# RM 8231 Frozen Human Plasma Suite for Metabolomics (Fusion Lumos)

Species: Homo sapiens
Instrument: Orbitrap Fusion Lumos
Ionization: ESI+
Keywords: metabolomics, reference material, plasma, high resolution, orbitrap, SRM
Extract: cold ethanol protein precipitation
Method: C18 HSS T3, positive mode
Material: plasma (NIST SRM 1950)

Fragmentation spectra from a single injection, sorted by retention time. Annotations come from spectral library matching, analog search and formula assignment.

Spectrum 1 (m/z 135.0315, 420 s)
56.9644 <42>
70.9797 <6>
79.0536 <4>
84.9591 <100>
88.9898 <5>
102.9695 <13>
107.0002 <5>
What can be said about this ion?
No annotation.

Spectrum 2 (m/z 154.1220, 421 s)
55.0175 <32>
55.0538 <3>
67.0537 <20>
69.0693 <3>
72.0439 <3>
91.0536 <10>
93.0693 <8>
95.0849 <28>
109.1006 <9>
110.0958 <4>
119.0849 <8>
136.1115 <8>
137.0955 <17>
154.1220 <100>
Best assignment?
Ion formula C9H16NO+; adduct and structure open. Likely class: Carboxylic acids and derivatives.

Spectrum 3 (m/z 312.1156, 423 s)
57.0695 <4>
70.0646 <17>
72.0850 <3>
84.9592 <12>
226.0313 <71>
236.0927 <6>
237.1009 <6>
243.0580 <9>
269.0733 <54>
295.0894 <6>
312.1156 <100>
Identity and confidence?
Ion formula C17H18N3OS+; adduct and structure open.

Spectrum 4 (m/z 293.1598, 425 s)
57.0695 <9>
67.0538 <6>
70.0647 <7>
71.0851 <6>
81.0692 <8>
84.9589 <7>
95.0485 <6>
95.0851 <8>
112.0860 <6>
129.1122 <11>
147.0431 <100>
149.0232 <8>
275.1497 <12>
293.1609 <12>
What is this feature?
Likely formula C14H20N4O3 ([M+H]+, ion C14H21N4O3+).
Chance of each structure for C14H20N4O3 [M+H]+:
  N=C(N)NCC(O)CCNC(=O)C=Cc1ccc(O)cc1 (0.34)
  NC(N)=NCCC(O)CNC(=O)C=Cc1ccc(O)cc1 (0.16)
  something else (0.50)

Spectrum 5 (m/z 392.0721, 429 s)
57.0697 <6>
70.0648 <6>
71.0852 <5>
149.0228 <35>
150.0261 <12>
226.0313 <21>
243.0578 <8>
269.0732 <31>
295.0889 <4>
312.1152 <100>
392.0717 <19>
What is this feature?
Likely formula C17H17N3O4S2 ([M+H]+, ion C17H18N3O4S2+).
Chance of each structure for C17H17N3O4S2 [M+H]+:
  O=S(=O)(O)Oc1ccc2c(c1)Sc1ccccc1C(N1CCNCC1)=N2 (in silico) (0.22)
  something else (0.78)

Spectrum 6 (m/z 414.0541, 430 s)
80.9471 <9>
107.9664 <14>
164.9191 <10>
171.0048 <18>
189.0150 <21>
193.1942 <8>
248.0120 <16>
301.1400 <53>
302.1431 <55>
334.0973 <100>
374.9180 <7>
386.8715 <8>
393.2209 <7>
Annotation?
Likely formula C17H17N3O4S2 ([M+Na]+, ion C17H17N3NaO4S2+). Another ion of the same compound would help confirm this.

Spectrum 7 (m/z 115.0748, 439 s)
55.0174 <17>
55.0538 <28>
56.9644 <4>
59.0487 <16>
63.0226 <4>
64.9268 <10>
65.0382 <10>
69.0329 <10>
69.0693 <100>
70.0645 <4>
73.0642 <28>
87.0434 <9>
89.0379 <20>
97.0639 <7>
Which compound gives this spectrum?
Likely formula C6H10O2 ([M+H]+, ion C6H11O2+).
Chance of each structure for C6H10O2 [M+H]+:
  5-Hexanolide, CC1CCCC(=O)O1 (0.04)
  5-hexenoic acid, C=CCCCC(=O)O (0.04)
  Cyclopentanecarboxylic acid, O=C(O)C1CCCC1 (0.04)
  something else (0.88)

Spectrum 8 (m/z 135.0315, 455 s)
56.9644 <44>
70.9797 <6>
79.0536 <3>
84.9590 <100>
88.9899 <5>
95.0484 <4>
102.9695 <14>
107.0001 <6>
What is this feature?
Unknown.

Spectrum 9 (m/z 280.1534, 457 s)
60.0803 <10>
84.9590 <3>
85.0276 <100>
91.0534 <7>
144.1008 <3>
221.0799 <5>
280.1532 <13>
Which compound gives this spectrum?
Putatively Phenylacetyl-carnitine (C15H22NO4, [M]+): C[N+](C)(C)CC(CC(=O)O)OC(=O)Cc1ccccc1

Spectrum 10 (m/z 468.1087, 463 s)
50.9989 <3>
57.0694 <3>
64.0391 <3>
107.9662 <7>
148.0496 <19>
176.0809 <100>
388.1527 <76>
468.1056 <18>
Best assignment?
Likely formula C19H22ClN5O5S ([M+H]+, ion C19H23ClN5O5S+). Likely class: Diazinanes.
Chance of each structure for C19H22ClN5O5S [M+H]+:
  O=c1n(CCCN2CCN(c3ccc(OS(=O)(=O)O)c(Cl)c3)CC2)nc2ccccn12 (in silico) (0.14)
  O=c1n(CCCN2CCN(c3ccc(Cl)c(OS(=O)(=O)O)c3)CC2)nc2ccccn12 (in silico) (0.08)
  something else (0.78)

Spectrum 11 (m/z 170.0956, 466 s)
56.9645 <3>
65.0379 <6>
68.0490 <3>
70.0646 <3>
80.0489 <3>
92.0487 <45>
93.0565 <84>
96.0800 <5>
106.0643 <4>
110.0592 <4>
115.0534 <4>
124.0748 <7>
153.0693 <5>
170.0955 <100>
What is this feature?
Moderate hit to Diphenylamine, c1cccc(Nc2ccccc2)c1; C12H11N as [M+H]+. The formula is firmer than the structure.

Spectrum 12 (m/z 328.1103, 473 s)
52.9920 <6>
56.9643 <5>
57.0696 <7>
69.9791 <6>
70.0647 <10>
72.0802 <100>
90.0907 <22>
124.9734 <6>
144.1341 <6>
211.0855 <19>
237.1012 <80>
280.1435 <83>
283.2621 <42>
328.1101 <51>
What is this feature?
Formula C17H17N3O2S ([M+H]+), rings plus double bonds: 11. No structure assigned.

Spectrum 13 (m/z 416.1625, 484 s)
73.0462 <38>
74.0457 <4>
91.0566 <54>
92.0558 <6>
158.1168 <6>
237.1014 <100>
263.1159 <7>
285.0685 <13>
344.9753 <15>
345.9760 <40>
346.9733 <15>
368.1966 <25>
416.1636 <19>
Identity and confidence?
Likely formula C21H25N3O4S ([M+H]+, ion C21H26N3O4S+).

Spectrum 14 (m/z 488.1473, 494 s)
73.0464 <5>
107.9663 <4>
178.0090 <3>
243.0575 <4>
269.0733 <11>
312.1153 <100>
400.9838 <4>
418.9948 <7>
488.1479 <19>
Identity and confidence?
Likely formula C23H25N3O7S ([M+H]+, ion C23H26N3O7S+). Likely class: Benzothiazepines.
Chance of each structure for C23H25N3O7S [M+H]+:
  O=C(O)C1OC(Oc2ccc3c(c2)Sc2ccccc2C(N2CCNCC2)=N3)C(O)C(O)C1O (in silico) (0.23)
  something else (0.77)

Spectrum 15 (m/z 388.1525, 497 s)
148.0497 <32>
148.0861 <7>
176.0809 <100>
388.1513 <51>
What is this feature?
Likely formula C19H22ClN5O2 ([M+H]+, ion C19H23ClN5O2+).
Chance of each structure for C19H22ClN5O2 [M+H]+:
  4'-hydroxytrazodone, O=c1n(CCCN2CCN(c3ccc(O)c(Cl)c3)CC2)nc2ccccn12 (0.61)
  O=c1n(CCC[N+]2([O-])CCN(c3cccc(Cl)c3)CC2)nc2ccccn12 (0.04)
  something else (0.35)

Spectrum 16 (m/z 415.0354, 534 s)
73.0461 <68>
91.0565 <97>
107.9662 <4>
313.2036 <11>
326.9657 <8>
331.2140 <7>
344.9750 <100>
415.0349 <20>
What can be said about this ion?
Unassigned.

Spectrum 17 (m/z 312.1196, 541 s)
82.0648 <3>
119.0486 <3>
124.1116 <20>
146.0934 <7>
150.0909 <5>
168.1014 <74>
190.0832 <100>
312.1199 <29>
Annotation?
[M+Na]+ of C16H19NO4: Benzoylecgonine, CN1C2CCC1C(C(=O)O)C(OC(=O)c1ccccc1)C2. Likely class: Benzene and substituted derivatives.
Chance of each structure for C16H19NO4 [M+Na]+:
  Benzoylecgonine, CN1C2CCC1C(C(=O)O)C(OC(=O)c1ccccc1)C2 (0.92)
  something else (0.08)

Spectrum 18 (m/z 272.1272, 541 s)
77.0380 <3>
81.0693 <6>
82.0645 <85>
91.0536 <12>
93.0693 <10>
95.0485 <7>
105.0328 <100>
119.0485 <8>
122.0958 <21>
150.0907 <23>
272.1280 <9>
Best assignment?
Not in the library, but it fragments like Benzoylecgonine (CN1C2CCC1C(C(=O)O)C(OC(=O)c1ccccc1)C2) offset by -18.0106 = -H2O. (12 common, 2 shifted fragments) Ion formula C16H18NO3+. Likely change: water lost: an anhydro form, or an in-source dehydration ion of the same compound. Treat the relationship as a lead only.

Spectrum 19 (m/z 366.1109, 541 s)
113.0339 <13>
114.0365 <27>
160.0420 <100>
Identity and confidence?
Likely formula C16H19N3O5S ([M+H]+, ion C16H20N3O5S+). Likely class: Peptidomimetics.
Chance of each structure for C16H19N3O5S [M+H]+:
  amoxicillin diketopiperazine, CC1(C)SC(C2NC(=O)C(c3ccc(O)cc3)NC2=O)NC1C(=O)O (0.18)
  something else (0.82)

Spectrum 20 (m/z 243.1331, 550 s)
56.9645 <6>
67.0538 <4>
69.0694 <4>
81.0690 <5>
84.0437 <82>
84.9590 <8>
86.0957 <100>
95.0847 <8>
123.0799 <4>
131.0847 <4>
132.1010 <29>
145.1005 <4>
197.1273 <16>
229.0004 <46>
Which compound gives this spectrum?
Ion formula C11H19N2O4+; adduct and structure open.
